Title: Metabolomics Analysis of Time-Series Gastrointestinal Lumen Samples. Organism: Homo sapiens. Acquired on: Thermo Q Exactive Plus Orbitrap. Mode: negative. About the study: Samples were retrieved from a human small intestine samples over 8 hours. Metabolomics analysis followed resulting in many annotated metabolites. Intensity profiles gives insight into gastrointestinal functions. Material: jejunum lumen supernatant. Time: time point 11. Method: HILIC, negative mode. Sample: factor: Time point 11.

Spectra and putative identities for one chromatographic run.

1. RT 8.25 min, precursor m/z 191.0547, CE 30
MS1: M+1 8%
[59.0123/13 C2H3O2- acetate or sugar cross-ring ion;71.0121/6 C3H3O2-;85.0279/137 C4H5O2-;87.0072/24 C3H3O3-;93.0329/26 C6H5O- (CH6O5 lost);111.0072/25;111.0435/12 C6H7O2- (CH4O4 lost);127.0384/22 C6H7O3- (CH2O2 + H2O lost);171.0282/5;173.0441/16 C7H9O5- (H2O lost);191.0547/1000 precursor]
Annotation: [M-H]- of Quinic acid (C7H12O6); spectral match. C1(O)C(O)CC(O)(C(=O)O)CC1O

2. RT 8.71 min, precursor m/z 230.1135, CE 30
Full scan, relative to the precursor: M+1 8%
[70.0283/100 C3H4NO-;96.0073/188 C4H2NO2-;97.9298/49;114.0180/404 C4H4NO3-;115.0860/505 C5H11N2O-;212.1028/1000 C9H14N3O3- (H2O lost);230.1133/613 precursor]
Annotation: Composition C9H16N3O4-; not identified further.

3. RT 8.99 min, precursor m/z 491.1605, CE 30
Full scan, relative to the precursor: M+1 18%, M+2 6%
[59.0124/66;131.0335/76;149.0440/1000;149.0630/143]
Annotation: Unknown.

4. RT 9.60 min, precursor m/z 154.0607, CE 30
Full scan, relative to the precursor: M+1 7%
[67.0286/22 C3H3N2- (C3H5NO2 lost);72.0074/53 C2H2NO2- (C4H6N2 lost);80.0363/32;81.0442/46 C4H5N2- (C2H3NO2 lost);93.0442/337 C5H5N2- (CH3NO2 lost);108.0551/57 C5H6N3- (CH2O2 lost);109.0392/29 C5H5N2O- (CH3NO lost);110.0708/135 C5H8N3- (CO2 lost);118.0395/14 C6H4N3- (2 H2O lost);136.0500/75 C6H6N3O- (H2O lost);137.0341/351 C6H5N2O2- (NH3 lost);154.0606/1000 precursor]
Annotation: Putatively histidine (C6H9N3O2, [M-H]-): NC(Cc1cnc[nH]1)C(=O)O

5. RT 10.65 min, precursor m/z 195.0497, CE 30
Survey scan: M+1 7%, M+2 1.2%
[57.0331/44 C3H5O-;59.0123/119 C2H3O2-;71.0123/77 C3H3O2-;72.9914/26 C2HO3-;75.0072/853 C2H3O3-;85.0278/68 C4H5O2-;87.0072/148 C3H3O3-;89.0229/44 C3H5O3-;99.0072/182 C4H3O3- (C2H8O4 lost);129.0177/565 C5H5O4- (CH6O3 lost);159.0283/67 C6H7O5- (2 H2O lost);177.0389/53 C6H9O6- (H2O lost);195.0497/1000 precursor]
Annotation: Formula C6H12O7, ion [M-H]-. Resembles Gluconic acid (O=C(O)C(O)C(O)C(O)C(O)CO) but not peak for peak; possibly an isomer. Regioisomers cannot be ruled out by MS2.
